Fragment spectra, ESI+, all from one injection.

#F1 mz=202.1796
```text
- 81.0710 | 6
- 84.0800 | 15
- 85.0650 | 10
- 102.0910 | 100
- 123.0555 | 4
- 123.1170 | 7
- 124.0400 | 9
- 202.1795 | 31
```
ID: [M+H]+, C11H23NO2, C(CO)N1C(C)(C)CC(O)CC1(C)C, 4-Hydroxy-1-(2-hydroxyethyl)-2,2,6,6-tetramethylpiperidine [level 2] Regioisomers cannot be ruled out by MS2. It comes off at 0.2 min.
Peak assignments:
  202.1795 precursor
  123.1170 C9H15+ loss of C2H9NO2
  102.0910 C5H12NO+
  85.0650 C5H9O+
  84.0800 C5H10N+ tetrahydropyridinium (piperidine type)

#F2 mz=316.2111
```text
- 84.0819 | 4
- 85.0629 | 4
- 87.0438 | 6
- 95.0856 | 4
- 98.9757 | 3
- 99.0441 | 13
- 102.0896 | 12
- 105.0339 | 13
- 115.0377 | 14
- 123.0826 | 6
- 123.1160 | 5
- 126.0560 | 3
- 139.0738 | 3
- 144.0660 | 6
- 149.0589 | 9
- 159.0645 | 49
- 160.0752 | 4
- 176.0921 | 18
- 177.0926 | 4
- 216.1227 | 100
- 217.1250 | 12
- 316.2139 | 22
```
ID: Ion C16H30NO5+, likely [M+H]+ of C16H29NO5; structure open. (p = 0.96). It comes off at 1.3 min.
Peak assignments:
  316.2139 precursor
  216.1227 C10H18NO4+
  176.0921 C7H14NO4+
  160.0752 C10H10NO+
  159.0645 C7H11O4+
  149.0589 C9H9O2+
  144.0660 C6H10NO3+
  123.1160 C9H15+
  105.0339 C7H5O+
  99.0441 C5H7O2+
  87.0438 C4H7O2+
Chance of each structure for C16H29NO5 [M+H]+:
  COC(=O)CCC(=O)OCCN1C(C)(C)CC(O)CC1(C)C (62%)
  C=C(CC(=O)OC)OOCCN1C(C)(C)CC(O)CC1(C)C (6%)
  COC(=O)CCC(=O)OCCN1C(C)(C)CCC(O)C1(C)C (3%)
  other (29%)

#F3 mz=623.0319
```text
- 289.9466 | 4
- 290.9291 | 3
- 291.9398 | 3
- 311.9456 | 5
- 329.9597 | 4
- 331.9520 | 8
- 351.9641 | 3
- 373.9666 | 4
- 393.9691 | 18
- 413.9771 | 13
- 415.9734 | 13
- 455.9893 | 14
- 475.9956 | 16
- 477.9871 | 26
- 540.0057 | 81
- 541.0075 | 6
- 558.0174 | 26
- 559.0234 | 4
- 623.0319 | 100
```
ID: Not annotated. It comes off at 1.4 min.

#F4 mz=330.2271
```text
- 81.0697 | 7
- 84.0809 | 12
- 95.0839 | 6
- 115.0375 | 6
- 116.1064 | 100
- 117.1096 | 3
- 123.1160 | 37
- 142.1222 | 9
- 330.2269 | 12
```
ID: Ion C17H32NO5+, likely [M+H]+ of C17H31NO5; structure open. (p = 0.95). It comes off at 2.6 min.
Peak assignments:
  330.2269 precursor
  142.1222 C8H16NO+
  123.1160 C9H15+
  116.1064 C6H14NO+
  84.0809 C5H10N+
  81.0697 C6H9+
Chance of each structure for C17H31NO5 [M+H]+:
  COCCN1C(C)(C)CC(OC(=O)CCCC(=O)O)CC1(C)C (in silico) (9%)
  COCCN1C(C)(C)CC(OC(=O)CCC(=O)OC)CC1(C)C (in silico) (6%)
  other (85%)

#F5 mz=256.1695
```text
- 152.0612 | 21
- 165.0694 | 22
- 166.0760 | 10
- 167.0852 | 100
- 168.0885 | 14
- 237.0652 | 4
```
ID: Ion formula C17H22NO+; adduct and structure open. Class: Benzene and substituted derivatives. (p = 1.00). It comes off at 3.4 min.
Peak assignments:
  167.0852 C13H11+ loss of C4H11NO
  152.0612 C12H8+•

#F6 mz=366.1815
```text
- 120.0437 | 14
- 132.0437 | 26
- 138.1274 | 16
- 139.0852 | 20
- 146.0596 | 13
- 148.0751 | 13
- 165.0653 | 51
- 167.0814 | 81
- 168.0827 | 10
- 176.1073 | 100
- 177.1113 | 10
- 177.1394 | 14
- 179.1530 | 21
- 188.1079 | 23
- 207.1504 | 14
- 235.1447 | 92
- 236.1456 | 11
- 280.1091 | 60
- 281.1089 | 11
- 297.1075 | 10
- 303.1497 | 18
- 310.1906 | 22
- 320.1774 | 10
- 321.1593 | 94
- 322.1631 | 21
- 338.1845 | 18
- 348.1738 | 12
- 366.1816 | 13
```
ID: [M+H]+, C21H23N3O3, CC1(C)C2CC34CCCN3C(=O)C2(CC12Nc1ccccc1C2=O)NC4=O, Brevianamide A [level 2] No standard was run, so an isomer is possible. (Organoheterocyclic compounds > Azaspirodecane derivatives). It comes off at 3.5 min.
Peak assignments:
  366.1816 precursor
  321.1593 C20H21N2O2+ loss of CH3NO
  310.1906 C19H24N3O+ loss of C2O2
  280.1091 C18H16O3+•
  179.1530 C11H19N2+
  176.1073 C11H14NO+
  167.0814 C8H11N2O2+
  165.0653 C8H9N2O2+
  146.0596 C9H8NO+
  138.1274 C9H16N+
  132.0437 C8H6NO+
  120.0437 C7H6NO+

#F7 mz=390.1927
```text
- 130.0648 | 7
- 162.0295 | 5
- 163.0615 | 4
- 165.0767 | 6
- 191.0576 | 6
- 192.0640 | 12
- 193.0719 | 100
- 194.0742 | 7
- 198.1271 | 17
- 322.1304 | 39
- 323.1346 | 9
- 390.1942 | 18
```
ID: C22H23N5O2, seen as [M+H]+. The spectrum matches Roquefortine C, C=CC(C)(C)C12CC3C(=O)NC(=Cc4c[nH]cn4)C(=O)N3C1Nc1ccccc12 (MSI level 2). Belongs to Organoheterocyclic compounds / Indoles and derivatives. It comes off at 3.5 min.
Peak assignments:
  390.1942 precursor
  198.1271 C14H16N+
  193.0719 C8H9N4O2+
  192.0640 C8H8N4O2+•
  165.0767 C7H9N4O+
  163.0615 C7H7N4O+
  162.0295 C7H4N3O2+
  130.0648 C9H8N+

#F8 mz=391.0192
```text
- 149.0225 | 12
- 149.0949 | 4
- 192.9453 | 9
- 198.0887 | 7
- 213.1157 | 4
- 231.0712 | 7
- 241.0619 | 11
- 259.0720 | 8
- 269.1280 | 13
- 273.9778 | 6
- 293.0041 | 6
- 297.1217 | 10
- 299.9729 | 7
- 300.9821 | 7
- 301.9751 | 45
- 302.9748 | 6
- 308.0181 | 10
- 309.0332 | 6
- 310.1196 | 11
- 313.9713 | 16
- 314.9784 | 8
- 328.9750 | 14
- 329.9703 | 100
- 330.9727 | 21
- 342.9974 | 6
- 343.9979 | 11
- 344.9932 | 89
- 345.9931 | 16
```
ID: No confident match or formula. It comes off at 3.8 min.

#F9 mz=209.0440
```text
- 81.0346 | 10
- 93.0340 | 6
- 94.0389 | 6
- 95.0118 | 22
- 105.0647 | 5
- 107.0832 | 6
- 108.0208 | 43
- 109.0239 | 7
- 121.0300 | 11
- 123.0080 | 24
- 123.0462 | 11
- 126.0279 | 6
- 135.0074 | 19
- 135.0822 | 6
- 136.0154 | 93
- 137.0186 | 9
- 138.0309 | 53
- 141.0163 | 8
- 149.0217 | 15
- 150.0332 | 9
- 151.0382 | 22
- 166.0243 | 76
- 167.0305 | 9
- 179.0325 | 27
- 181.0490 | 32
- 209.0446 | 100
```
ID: Ion formula C10H9O5+; adduct and structure open. (p = 1.00). It comes off at 4.1 min.
Peak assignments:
  209.0446 precursor
  181.0490 C9H9O4+ loss of CO
  151.0382 C8H7O3+ loss of C2H2O2
  138.0309 C7H6O3+•
  136.0154 C7H4O3+•
  108.0208 C6H4O2+•
  95.0118 C5H3O2+
  93.0340 C6H5O+
Chance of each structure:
  5,6-dimethoxy-1-benzofuran-4,7-dione, COC1=C(OC)C(=O)c2occc2C1=O as [M+H]+ (10%)
  COC(=O)c1cc(O)cc(OC)c1C(=O)O as [M+H-H2O]+ (in silico) (9%)
  4,6-dimethoxy-1-benzofuran-2,3-dione, COc1cc(OC)c2c(c1)OC(=O)C2=O as [M+H]+ (6%)
  other (75%)

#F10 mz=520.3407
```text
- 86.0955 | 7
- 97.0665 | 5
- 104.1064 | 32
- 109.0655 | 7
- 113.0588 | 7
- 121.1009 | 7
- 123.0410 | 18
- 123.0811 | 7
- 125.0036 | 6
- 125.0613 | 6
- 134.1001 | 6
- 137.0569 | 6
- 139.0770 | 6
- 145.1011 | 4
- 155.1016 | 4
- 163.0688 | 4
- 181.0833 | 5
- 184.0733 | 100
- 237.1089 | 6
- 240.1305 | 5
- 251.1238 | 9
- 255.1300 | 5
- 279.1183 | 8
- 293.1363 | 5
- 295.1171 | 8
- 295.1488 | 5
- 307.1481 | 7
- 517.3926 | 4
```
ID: Level 3: LPC 18:2 | C26H50NO7P | [M+H]+. The chain is known only by its carbons and double bonds. It comes off at 4.9 min.
Peak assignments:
  184.0733 C5H15NO4P+
  145.1011 C11H13+
  123.0811 C8H11O+
  121.1009 C9H13+
  113.0588 C6H9O2+
  109.0655 C7H9O+
  104.1064 C5H14NO+
  86.0955 C5H12N+

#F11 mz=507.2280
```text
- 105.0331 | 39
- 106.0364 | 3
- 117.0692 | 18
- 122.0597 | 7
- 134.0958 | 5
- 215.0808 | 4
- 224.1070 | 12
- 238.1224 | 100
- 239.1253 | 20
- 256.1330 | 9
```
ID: Neutral formula C32H30N2O4 ([M+H]+); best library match Asperphenamate, SMILES O=C(NC(COC(=O)C(Cc1ccccc1)NC(=O)c1ccccc1)Cc1ccccc1)c1ccccc1. No standard was run, so an isomer is possible. Compound class: Organic acids and derivatives / Carboxylic acids and derivatives. It comes off at 5.0 min.
Peak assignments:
  256.1330 C16H18NO2+
  238.1224 C16H16NO+ (piece *CC(Cc1ccccc1)NC(=O)c1ccccc1)
  224.1070 C15H14NO+ (piece *C(Cc1ccccc1)NC(=O)c1ccccc1)
  134.0958 C9H12N+
  122.0597 C7H8NO+ (piece *NC(=O)c1ccccc1)
  117.0692 C9H9+
  105.0331 C7H5O+ benzoyl

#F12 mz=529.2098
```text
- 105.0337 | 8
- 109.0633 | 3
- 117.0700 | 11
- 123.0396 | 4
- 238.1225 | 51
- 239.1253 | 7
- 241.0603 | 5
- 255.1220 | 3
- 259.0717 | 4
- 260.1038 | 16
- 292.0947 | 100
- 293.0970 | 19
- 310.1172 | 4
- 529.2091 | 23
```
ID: C32H30N2O4, seen as [M+Na]+; assigned to Asperphenamate, O=C(NC(COC(=O)C(Cc1ccccc1)NC(=O)c1ccccc1)Cc1ccccc1)c1ccccc1. Class: Carboxylic acids and derivatives. (p = 0.94). It comes off at 5.0 min.
Peak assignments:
  529.2091 precursor
  292.0947 C16H15NNaO3+
  260.1038 C16H15NNaO+
  241.0603 C13H9N2O3+
  238.1225 C16H16NO+ (piece *CC(Cc1ccccc1)NC(=O)c1ccccc1)
  117.0700 C9H9+
  105.0337 C7H5O+ benzoyl
Chance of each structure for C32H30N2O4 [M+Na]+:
  Asperphenamate, O=C(NC(COC(=O)C(Cc1ccccc1)NC(=O)c1ccccc1)Cc1ccccc1)c1ccccc1 (94%)
  other (6%)

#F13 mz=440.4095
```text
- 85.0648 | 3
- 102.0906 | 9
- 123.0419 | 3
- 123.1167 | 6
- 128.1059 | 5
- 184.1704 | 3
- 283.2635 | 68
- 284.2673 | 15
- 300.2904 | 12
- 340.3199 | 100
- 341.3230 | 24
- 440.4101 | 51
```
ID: Ion C27H54NO3+, likely [M+H]+ of C27H53NO3; structure open. (p = 0.95). It comes off at 5.2 min.
Peak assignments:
  440.4101 precursor
  340.3199 C21H42NO2+
  283.2635 C18H35O2+
  128.1059 C7H14NO+
  123.1167 C9H15+
  102.0906 C5H12NO+
Chance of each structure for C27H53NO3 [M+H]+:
  CCCCCCCCCCCCCCCC(=O)OCCN1C(C)(C)CC(O)CC1(C)C (in silico) (21%)
  other (79%)

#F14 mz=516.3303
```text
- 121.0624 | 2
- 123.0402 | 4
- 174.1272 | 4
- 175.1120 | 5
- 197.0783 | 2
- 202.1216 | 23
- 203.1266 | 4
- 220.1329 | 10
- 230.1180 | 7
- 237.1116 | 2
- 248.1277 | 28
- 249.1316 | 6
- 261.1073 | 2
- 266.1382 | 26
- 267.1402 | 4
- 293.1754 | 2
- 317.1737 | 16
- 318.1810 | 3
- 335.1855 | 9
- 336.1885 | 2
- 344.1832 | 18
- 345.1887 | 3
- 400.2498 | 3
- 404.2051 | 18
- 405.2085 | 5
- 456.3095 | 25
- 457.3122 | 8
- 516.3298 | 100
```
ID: Ion C28H47NNaO6+, likely [M+Na]+ of C28H47NO6; structure open. (p = 0.91). It comes off at 6.3 min.
Peak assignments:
  516.3298 precursor
  456.3095 C28H42NO4+ loss of H5NaO2
  344.1832 C18H27NNaO4+
  335.1855 C19H27O5+
  318.1810 C19H26O4+•
  317.1737 C19H25O4+
  266.1382 C14H20NO4+
  248.1277 C14H18NO3+
  237.1116 C13H17O4+
  230.1180 C14H16NO2+
  220.1329 C13H18NO2+
  202.1216 C13H16NO+
  197.0783 C8H14NaO4+
  175.1120 C12H15O+
  174.1272 C12H16N+
  121.0624 C6H10NaO+

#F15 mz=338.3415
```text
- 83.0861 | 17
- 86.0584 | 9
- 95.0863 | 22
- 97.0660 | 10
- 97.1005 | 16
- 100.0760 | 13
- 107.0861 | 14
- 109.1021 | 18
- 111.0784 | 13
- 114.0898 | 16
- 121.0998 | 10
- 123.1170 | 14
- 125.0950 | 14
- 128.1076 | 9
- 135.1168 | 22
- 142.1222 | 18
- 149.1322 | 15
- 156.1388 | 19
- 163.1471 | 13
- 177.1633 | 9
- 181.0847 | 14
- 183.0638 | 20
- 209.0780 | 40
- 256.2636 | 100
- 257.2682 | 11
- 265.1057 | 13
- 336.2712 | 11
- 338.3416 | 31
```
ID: Ion formula C22H44NO+; adduct and structure open. (p = 0.95). It comes off at 6.8 min.
Peak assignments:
  338.3416 precursor
  256.2636 C16H34NO+ loss of C6H10
  177.1633 C13H21+
  163.1471 C12H19+
  156.1388 C9H18NO+
  149.1322 C11H17+
  142.1222 C8H16NO+
  135.1168 C10H15+
  128.1076 C7H14NO+
  125.0950 C8H13O+
  123.1170 C9H15+
  107.0861 C8H11+
  100.0760 C5H10NO+
  97.1005 C7H13+
  95.0863 C7H11+
  83.0861 C6H11+

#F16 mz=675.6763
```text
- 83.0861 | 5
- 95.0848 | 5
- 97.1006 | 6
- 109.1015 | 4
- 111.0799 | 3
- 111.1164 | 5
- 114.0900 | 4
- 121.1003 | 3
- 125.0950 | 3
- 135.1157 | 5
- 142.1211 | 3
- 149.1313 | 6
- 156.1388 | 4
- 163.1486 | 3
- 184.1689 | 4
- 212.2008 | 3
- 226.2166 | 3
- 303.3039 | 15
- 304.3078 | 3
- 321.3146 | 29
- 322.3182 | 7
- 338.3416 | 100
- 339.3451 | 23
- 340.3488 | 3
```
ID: Ion formula C44H87N2O2+; adduct and structure open. Class: Fatty Acyls. (p = 0.99). It comes off at 6.8 min.
Peak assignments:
  338.3416 C22H44NO+
  321.3146 C22H41O+
  303.3039 C22H39+
  184.1689 C11H22NO+
  149.1313 C11H17+
  135.1157 C10H15+
  111.1164 C8H15+
  109.1015 C8H13+
  97.1006 C7H13+
  95.0848 C7H11+
  83.0861 C6H11+

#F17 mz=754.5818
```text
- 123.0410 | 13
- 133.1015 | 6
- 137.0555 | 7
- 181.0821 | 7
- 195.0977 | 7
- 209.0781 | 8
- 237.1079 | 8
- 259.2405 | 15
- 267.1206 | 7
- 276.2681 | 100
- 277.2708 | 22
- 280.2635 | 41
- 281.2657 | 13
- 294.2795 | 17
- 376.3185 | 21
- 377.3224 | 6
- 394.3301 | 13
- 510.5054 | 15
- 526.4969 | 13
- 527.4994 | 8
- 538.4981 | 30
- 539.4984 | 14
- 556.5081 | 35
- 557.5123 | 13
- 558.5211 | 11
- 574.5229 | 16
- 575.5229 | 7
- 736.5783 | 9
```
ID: Ion C43H80NO9+, likely [M+H]+ of C43H79NO9; structure open. (p = 0.97). It comes off at 7.4 min.
Peak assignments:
  575.5229 C34H71O6+
  556.5081 C37H66NO2+
  526.4969 C36H64NO+
  394.3301 C24H44NO3+
  294.2795 C19H36NO+
  280.2635 C18H34NO+
  276.2681 C19H34N+
  259.2405 C19H31+
  133.1015 C10H13+

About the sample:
Organism or sample type: Aspergillus flavipes
MS platform: impact HD
Preparation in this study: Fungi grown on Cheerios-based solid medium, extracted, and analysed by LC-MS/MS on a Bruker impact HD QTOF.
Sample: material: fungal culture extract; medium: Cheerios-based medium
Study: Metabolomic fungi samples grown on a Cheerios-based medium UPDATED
Tags: Metabolomic, fungi, Microbes, Cheerios
